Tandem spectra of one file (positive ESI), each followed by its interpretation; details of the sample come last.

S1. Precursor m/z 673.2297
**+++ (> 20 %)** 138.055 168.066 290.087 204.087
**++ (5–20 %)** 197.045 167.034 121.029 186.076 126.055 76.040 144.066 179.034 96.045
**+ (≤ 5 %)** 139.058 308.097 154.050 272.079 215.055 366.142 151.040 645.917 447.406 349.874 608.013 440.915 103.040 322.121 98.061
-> Fragments: 204.087 C8H14NO5+, 197.045 C9H9O5+, 168.066 C8H10NO3+, 138.055 C7H8NO2+. The ion is C25H41N2O19+. Likely class: Organooxygen compounds. Confidence 1.00. Eluted at 126 s.
Structure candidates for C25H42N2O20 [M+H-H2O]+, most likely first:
- beta-Neup5Gc-(2->6)-Galp-(1->4)-GlcpNAc, CC(=O)NC1C(O)OC(CO)C(OC2OC(COC3(C(=O)O)CC(O)C(NC(=O)CO)C(C(O)C(O)CO)O3)C(O)C(O)C2O)C1O 0.09
- alpha-Neup5Gc-(2->3)-Galp-(1->4)-GlcNAcp, CC(=O)NC1C(O)OC(CO)C(OC2OC(CO)C(O)C(OC3(C(=O)O)CC(O)C(NC(=O)CO)C(C(O)C(O)CO)O3)C2O)C1O 0.04
- something else 0.87

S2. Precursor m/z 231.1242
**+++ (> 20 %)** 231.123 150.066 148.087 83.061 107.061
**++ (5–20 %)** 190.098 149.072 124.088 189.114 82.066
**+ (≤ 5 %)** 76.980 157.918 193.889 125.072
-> Likely formula C12H14N4O ([M+H]+, ion C12H15N4O+). Confidence 0.87. Eluted at 157 s.

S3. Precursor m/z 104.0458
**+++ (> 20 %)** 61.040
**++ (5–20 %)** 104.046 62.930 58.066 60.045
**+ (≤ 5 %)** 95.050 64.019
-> The ion is C2H6N3O2+. Confidence 0.99. Eluted at 159 s.

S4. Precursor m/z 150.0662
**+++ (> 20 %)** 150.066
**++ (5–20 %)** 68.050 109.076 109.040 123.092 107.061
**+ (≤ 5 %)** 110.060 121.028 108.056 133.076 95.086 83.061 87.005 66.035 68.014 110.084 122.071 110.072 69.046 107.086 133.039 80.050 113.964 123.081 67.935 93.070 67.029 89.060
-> The ion is C7H8N3O+. Confidence 0.94. Eluted at 160 s.

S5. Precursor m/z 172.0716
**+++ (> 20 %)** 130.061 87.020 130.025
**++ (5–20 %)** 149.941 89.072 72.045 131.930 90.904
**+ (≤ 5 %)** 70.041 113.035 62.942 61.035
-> Likely formula C6H9N3O3 ([M+H]+, ion C6H10N3O3+). Confidence 0.92. Eluted at 164 s.

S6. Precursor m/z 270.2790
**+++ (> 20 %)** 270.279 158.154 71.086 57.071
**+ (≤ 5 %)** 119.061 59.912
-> Main product ions: 158.154 C9H20NO+, 71.086 C5H11+. Likely formula C17H35NO ([M+H]+, ion C17H36NO+). Confidence 0.97. Eluted at 167 s.
Structure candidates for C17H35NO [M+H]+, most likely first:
- N,N-bis(2-ethylhexyl)formamide, CCCCC(CC)CN(C=O)CC(CC)CCCC 0.15
- N,N-dioctylformamide, CCCCCCCCN(C=O)CCCCCCCC 0.06
- N-octylnonanamide, CCCCCCCCNC(=O)CCCCCCCC 0.04
- something else 0.75

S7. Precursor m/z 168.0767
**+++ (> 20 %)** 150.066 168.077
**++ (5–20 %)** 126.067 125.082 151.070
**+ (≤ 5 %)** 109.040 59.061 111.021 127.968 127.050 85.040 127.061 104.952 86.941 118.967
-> Likely formula C7H9N3O2 ([M+H]+, ion C7H10N3O2+). Confidence 0.95. Eluted at 186 s.
Structure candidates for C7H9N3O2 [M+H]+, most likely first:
- N-(6-methoxypyrimidin-4-yl)acetamide, COc1cc(NC(C)=O)ncn1 0.06
- CC(=O)c1c(N)nc(C)[nH]c1=O (in silico) 0.04
- N-(2-methyl-6-oxo-1H-pyrimidin-4-yl)acetamide, CC(=O)Nc1cc(=O)[nH]c(C)n1 (in silico) 0.03
- something else 0.87

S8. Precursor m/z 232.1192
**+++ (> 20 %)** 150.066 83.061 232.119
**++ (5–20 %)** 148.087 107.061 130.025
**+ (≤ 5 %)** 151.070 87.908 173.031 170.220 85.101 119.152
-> Fragments: 150.066 C7H8N3O+, 148.087 C8H10N3+, 83.061 C4H7N2+. Likely formula C11H13N5O ([M+H]+, ion C11H14N5O+). Confidence 0.82. Eluted at 218 s.

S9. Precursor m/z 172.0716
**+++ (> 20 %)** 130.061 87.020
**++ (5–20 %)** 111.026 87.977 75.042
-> Likely formula C6H9N3O3 ([M+H]+, ion C6H10N3O3+). Confidence 0.93. Eluted at 286 s.

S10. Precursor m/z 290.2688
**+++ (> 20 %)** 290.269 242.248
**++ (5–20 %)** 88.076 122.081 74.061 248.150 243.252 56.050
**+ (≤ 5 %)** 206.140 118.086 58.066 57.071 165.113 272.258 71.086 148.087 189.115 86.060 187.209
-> The ion is C16H36NO3+. Confidence 0.99. Eluted at 619 s.

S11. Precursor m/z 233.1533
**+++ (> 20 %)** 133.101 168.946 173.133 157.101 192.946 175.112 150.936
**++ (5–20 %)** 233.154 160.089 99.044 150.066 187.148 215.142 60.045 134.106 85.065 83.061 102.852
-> The ion is C15H21O2+. Confidence 0.98. Eluted at 625 s.
Structure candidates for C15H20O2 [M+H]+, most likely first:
- 1-(2,4,6-trimethylphenyl)hexane-2,5-dione, CC(=O)CCC(=O)Cc1c(C)cc(C)cc1C 0.29
- something else 0.71

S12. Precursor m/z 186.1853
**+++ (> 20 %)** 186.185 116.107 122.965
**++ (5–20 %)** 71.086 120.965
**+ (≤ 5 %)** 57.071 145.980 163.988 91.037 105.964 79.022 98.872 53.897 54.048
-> Likely formula C11H23NO ([M+H]+, ion C11H24NO+). Confidence 0.97. Eluted at 629 s.
Structure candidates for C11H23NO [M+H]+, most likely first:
- CCC(C)CNC(=O)C(C)C(C)C (in silico) 0.15
- 3-methyl-N-(2-methylbutyl)pentanamide, CCC(C)CNC(=O)CC(C)CC 0.06
- 2,3-dimethyl-N-(3-methylbutyl)butanamide, CC(C)CCNC(=O)C(C)C(C)C 0.03
- N-[(2S)-2-methylbutyl]hexanamide, CCCCCC(=O)NCC(C)CC 0.03
- something else 0.73

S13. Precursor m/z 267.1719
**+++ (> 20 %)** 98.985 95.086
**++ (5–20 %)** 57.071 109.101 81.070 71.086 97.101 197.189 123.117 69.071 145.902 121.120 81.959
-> Peaks explained: 109.101 C8H13+, 98.985 H4O4P+, 95.086 C7H11+, 81.070 C6H9+, 71.086 C5H11+, 57.071 C4H9+. Likely formula C12H27O4P ([M+H]+, ion C12H28O4P+). Confidence 0.93. Eluted at 634 s.
Structure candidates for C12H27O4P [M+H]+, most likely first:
- Dodecyl dihydrogen phosphate, CCCCCCCCCCCCOP(=O)(O)O 0.22
- something else 0.78

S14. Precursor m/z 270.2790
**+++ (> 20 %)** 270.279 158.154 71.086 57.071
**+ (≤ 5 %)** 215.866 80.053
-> Likely formula C17H35NO ([M+H]+, ion C17H36NO+). Confidence 0.97. Eluted at 647 s.
Structure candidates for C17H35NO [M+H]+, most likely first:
- N,N-bis(2-ethylhexyl)formamide, CCCCC(CC)CN(C=O)CC(CC)CCCC 0.18
- N,N-dioctylformamide, CCCCCCCCN(C=O)CCCCCCCC 0.06
- N-octylnonanamide, CCCCCCCCNC(=O)CCCCCCCC 0.04
- something else 0.72

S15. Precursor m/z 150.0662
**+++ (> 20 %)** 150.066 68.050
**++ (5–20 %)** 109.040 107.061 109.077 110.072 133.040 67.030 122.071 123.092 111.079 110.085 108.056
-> The ion is C7H8N3O+. Confidence 0.96. Eluted at 665 s.

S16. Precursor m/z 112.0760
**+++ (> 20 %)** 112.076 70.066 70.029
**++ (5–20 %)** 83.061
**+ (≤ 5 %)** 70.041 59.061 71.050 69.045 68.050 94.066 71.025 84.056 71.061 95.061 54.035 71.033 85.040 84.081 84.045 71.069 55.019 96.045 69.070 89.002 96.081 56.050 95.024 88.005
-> Main product ions: 71.050 C4H7O+, 70.066 C4H8N+, 70.029 C3H4NO+, 68.050 C4H6N+. Likely formula C6H9NO ([M+H]+, ion C6H10NO+). Confidence 0.95. Eluted at 826 s.
Structure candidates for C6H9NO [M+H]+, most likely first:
- N-Vinyl-2-pyrrolidone, C=CN1CCCC1=O 0.06
- 2-methyl-3,5-dihydro-2H-pyridin-4-one, CC1CC(=O)CC=N1 0.05
- Cc1nc(C)c(C)o1 0.04
- 4-[(E)-prop-1-enyl]azetidin-2-one, CC=CC1CC(=O)N1 0.03
- something else 0.82

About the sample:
Instrument: Q Exactive
Study design: Serum from mice infected with lymphocytic choriomeningitis virus (LCMV) was profiled by untargeted LC-MS/MS. Runs include infected serum samples plus blanks, washes and standard mixes.
Method: C18 RP UHPLC, Q Exactive, positive mode
Run type: blank
Study: Lab Serum Samples 11122019
MassIVE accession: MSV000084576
